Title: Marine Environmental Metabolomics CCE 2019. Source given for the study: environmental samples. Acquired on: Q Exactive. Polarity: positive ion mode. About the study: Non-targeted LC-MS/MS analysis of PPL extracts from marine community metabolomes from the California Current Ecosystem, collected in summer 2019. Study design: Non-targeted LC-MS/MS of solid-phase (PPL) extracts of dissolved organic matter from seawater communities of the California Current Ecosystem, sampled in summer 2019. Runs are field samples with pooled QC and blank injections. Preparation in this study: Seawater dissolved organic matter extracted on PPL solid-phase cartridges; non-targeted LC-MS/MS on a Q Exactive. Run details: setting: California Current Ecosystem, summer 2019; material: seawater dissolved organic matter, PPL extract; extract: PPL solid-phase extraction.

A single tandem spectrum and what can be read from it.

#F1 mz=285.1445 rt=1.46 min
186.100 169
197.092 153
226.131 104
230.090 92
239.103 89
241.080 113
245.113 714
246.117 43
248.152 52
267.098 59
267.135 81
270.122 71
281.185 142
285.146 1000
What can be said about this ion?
Likely formula C13H20N2O5 ([M+H]+, ion C13H21N2O5+). Estimated probability 0.74.
Fragment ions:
197.092 C9H13N2O3+ (C4H8O2 lost)
226.131 C11H18N2O3+•
239.103 C11H15N2O4+ (C2H6O lost)
245.113 C10H17N2O5+ (C3H4 lost)
267.135 C13H19N2O4+ (H2O lost)
285.146 C13H21N2O5+ (precursor)
